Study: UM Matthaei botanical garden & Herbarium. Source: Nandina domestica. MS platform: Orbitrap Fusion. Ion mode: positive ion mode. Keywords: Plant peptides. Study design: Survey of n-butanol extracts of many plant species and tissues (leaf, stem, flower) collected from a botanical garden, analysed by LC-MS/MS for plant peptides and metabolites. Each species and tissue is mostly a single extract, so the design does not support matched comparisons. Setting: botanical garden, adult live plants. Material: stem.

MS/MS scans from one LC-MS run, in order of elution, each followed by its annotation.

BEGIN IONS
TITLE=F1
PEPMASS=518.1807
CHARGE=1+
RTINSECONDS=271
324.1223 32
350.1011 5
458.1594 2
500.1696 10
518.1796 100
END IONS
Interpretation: Composition C29H28NO8+; not identified further. Estimated probability 0.98.

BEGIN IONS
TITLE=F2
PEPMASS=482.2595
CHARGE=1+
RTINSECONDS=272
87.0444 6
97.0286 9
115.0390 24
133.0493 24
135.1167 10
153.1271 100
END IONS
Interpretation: Fragments: 153.1271 C10H17O+, 135.1167 C10H15+, 133.0493 C5H9O4+, 115.0390 C5H7O3+. Likely formula C21H36O11 ([M+NH4]+, ion C21H40NO11+). Estimated probability 0.98.
Candidates for C21H36O11 [M+NH4]+, with the chance of each: C=CC1(C)CCC(C(C)(C)OC2OC(COC3OCC(O)(CO)C3O)C(O)C(O)C2O)O1: 0.13 | CC1(C)C2CCC(O)(COC3OC(COC4OCC(O)(CO)C4O)C(O)C(O)C3O)C1C2: 0.04 | CC1(C)OC2(C)CCC1CC2OC1OC(COC2OCC(O)(CO)C2O)C(O)C(O)C1O: 0.04 | Linalool oxide D 3-[apiosyl-(1->6)-glucoside], C=CC1(C)CCC(OC2OC(COC3OCC(O)(CO)C3O)C(O)C(O)C2O)C(C)(C)O1: 0.04 | something else: 0.75

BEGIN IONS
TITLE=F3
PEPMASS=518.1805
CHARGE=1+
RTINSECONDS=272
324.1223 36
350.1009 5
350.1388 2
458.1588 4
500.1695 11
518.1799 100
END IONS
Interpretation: Fragments: 500.1695 C29H26NO7+, 324.1223 C19H18NO4+. Composition C29H28NO8+; not identified further. Estimated probability 0.98.

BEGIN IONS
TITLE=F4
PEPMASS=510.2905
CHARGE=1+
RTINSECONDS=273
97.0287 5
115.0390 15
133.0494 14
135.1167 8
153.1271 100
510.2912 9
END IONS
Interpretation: Assigned ions: 153.1271 C10H17O+, 115.0390 C5H7O3+. Tentative composition C23H44NO11+. Estimated probability 0.61.

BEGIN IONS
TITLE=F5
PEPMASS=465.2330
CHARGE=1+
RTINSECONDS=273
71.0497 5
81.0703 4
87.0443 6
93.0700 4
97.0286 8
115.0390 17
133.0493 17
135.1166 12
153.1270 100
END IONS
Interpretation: Composition C21H37O11+; not identified further. Estimated probability 1.00.

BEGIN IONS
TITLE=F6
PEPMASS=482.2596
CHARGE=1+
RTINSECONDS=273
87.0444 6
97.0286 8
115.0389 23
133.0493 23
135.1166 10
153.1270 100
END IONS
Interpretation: Likely formula C21H36O11 ([M+NH4]+, ion C21H40NO11+). Estimated probability 0.98.
Candidates for C21H36O11 [M+NH4]+, with the chance of each: C=CC1(C)CCC(C(C)(C)OC2OC(COC3OCC(O)(CO)C3O)C(O)C(O)C2O)O1: 0.13 | CC1(C)C2CCC(O)(COC3OC(COC4OCC(O)(CO)C4O)C(O)C(O)C3O)C1C2: 0.04 | CC1(C)OC2(C)CCC1CC2OC1OC(COC2OCC(O)(CO)C2O)C(O)C(O)C1O: 0.04 | Linalool oxide D 3-[apiosyl-(1->6)-glucoside], C=CC1(C)CCC(OC2OC(COC3OCC(O)(CO)C3O)C(O)C(O)C2O)C(C)(C)O1: 0.04 | something else: 0.75

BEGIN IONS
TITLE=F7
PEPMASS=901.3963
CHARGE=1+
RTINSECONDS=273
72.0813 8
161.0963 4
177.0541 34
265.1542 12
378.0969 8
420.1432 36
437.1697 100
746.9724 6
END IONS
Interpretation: Unknown.

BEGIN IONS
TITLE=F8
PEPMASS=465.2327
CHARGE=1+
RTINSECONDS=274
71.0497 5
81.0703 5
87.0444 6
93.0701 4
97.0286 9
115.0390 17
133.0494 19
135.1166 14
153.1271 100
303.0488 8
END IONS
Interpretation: Composition C21H37O11+; not identified further. Estimated probability 1.00.

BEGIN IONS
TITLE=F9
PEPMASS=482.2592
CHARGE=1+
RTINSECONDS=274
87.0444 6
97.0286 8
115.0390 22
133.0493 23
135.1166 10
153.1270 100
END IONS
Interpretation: Peaks explained: 153.1270 C10H17O+, 135.1166 C10H15+, 133.0493 C5H9O4+, 115.0390 C5H7O3+. Level 3: related to the [M+NH4]+ ion of a known compound, CC(O)C=CC1C(C)CC(OC2OC(COC3OCC(O)(CO)C3O)C(O)C(O)C2O)CC1(C)C, with -C3H6 (-42.0470 Da). That gives C21H36O11 ([M+NH4]+). The scaffold is a hypothesis.

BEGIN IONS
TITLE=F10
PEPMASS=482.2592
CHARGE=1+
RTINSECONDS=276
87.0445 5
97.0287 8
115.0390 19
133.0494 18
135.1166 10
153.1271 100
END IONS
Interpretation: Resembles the [M+NH4]+ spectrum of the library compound (CC(O)C=CC1C(C)CC(OC2OC(COC3OCC(O)(CO)C3O)C(O)C(O)C2O)CC1(C)C, m/z 524.3065); the precursor differs by -C3H6. That gives C21H36O11 ([M+NH4]+). The formula is firmer than the structure.

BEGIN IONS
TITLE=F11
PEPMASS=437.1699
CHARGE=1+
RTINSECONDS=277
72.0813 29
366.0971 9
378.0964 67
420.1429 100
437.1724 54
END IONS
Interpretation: Tentative composition C24H25N2O6+. Estimated probability 0.82.

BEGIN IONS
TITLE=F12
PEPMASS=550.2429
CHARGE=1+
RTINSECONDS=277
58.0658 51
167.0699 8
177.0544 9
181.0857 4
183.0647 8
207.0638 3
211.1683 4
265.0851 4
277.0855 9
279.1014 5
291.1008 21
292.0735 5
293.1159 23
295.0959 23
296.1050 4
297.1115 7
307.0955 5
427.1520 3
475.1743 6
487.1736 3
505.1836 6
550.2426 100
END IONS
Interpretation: Composition C31H36NO8+; not identified further. Class: Isoflavonoids. Estimated probability 0.97.

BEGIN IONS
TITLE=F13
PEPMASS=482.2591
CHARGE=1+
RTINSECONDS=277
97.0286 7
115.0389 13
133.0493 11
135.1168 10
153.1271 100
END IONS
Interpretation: Assigned ions: 153.1271 C10H17O+, 135.1168 C10H15+, 133.0493 C5H9O4+, 115.0389 C5H7O3+, 97.0286 C5H5O2+. Likely formula C21H36O11 ([M+NH4]+, ion C21H40NO11+). Estimated probability 0.98.
Candidates for C21H36O11 [M+NH4]+, with the chance of each: C=CC1(C)CCC(C(C)(C)OC2OC(COC3OCC(O)(CO)C3O)C(O)C(O)C2O)O1: 0.13 | CC1(C)C2CCC(O)(COC3OC(COC4OCC(O)(CO)C4O)C(O)C(O)C3O)C1C2: 0.04 | CC1(C)OC2(C)CCC1CC2OC1OC(COC2OCC(O)(CO)C2O)C(O)C(O)C1O: 0.04 | Linalool oxide D 3-[apiosyl-(1->6)-glucoside], C=CC1(C)CCC(OC2OC(COC3OCC(O)(CO)C3O)C(O)C(O)C2O)C(C)(C)O1: 0.04 | something else: 0.75

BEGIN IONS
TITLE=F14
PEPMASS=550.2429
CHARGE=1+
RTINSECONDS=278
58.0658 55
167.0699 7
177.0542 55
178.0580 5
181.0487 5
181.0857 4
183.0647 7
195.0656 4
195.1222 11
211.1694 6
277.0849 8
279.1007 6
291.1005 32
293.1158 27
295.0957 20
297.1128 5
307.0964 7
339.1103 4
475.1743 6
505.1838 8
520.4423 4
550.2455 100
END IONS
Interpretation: Composition C31H36NO8+; not identified further. Class: Isoflavonoids. Estimated probability 0.97.

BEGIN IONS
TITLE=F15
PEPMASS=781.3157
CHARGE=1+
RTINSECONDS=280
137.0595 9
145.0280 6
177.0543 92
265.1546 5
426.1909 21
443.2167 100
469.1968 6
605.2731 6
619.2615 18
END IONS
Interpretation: Unassigned.

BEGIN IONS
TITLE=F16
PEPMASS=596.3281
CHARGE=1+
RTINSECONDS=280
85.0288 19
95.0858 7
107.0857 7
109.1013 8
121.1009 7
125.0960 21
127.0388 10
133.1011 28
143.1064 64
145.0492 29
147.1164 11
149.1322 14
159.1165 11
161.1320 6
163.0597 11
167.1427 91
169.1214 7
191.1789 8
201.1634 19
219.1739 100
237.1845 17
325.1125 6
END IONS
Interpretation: Likely formula C27H46O13 ([M+NH4]+, ion C27H50NO13+). Estimated probability 0.98.

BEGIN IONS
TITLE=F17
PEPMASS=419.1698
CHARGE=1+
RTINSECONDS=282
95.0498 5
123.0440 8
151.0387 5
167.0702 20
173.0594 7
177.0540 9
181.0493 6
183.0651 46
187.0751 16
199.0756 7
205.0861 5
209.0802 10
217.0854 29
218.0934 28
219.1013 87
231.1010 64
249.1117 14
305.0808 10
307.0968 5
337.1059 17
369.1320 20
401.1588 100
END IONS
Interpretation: Likely formula C22H26O8 ([M+H]+, ion C22H27O8+). Estimated probability 0.92.
Candidates for C22H26O8 [M+H]+, with the chance of each: syringaresinol, COc1cc(C2OCC3C(c4cc(OC)c(O)c(OC)c4)OCC23)cc(OC)c1O: 0.30 | COc1cc2c(c(OC)c1O)C1c3c(cc(OC)c(O)c3OC)OCC(C2)C1CO: 0.08 | COc1cc2c(c(OC)c1O)OCC1Cc3cc(OC)c(O)c(OC)c3C2C1CO: 0.04 | something else: 0.58

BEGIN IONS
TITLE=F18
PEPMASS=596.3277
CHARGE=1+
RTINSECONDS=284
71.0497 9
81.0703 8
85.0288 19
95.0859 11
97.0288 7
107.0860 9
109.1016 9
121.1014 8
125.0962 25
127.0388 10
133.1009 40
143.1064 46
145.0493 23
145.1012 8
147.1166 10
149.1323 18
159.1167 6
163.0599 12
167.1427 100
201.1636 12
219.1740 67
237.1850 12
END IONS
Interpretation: Main product ions: 219.1740 C15H23O+, 167.1427 C11H19O+, 145.0493 C6H9O4+, 143.1064 C8H15O2+, 133.1009 C10H13+, 125.0962 C8H13O+. Likely formula C27H46O13 ([M+NH4]+, ion C27H50NO13+). Estimated probability 0.98.

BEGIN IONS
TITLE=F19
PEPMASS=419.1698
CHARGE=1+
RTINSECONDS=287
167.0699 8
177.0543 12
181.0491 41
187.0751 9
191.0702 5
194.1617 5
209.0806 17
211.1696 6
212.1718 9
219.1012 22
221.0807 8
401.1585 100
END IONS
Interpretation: Likely formula C22H26O8 ([M+H]+, ion C22H27O8+). Estimated probability 0.89.
Candidates for C22H26O8 [M+H]+, with the chance of each: syringaresinol, COc1cc(C2OCC3C(c4cc(OC)c(O)c(OC)c4)OCC23)cc(OC)c1O: 0.08 | COc1cc(C(=O)C2COC(c3cc(OC)c(O)c(OC)c3)C2C)cc(OC)c1O (in silico): 0.04 | something else: 0.88

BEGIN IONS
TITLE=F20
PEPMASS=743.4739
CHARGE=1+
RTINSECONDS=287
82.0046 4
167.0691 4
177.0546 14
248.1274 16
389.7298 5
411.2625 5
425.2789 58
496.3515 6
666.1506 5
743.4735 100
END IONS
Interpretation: Unassigned.

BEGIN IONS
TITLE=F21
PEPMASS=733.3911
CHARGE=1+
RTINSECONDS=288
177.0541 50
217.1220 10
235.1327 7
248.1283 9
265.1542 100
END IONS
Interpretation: No confident match or formula.

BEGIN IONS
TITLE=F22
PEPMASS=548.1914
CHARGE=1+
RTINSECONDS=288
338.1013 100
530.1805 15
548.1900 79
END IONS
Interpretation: Likely formula C30H29NO9 ([M+H]+, ion C30H30NO9+). Estimated probability 0.91.
Candidates for C30H29NO9 [M+H]+, with the chance of each: COc1cc(C2Oc3ccc4c(=O)c5c(O)cc6c(c5n(C)c4c3OC2CO)C=CC(C)(C)O6)cc(OC)c1O: 0.21 | something else: 0.79

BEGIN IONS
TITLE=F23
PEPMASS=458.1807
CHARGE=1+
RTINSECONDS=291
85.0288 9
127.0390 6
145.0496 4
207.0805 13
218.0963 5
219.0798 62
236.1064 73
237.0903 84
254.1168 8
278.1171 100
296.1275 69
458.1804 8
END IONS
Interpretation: Composition C24H28NO8+; not identified further. Estimated probability 0.94.

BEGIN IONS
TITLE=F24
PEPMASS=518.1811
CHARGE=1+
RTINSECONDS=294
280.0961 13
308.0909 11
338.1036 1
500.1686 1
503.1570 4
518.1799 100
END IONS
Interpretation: Assigned ions: 500.1686 C29H26NO7+, 308.0909 C18H14NO4+, 280.0961 C17H14NO3+. Formula only (level 4): ion C29H28NO8+; adduct uncertain.

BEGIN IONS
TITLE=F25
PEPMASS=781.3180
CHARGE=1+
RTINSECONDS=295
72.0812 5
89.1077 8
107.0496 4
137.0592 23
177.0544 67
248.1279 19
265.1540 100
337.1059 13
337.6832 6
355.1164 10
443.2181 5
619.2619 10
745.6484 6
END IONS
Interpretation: No confident match or formula.
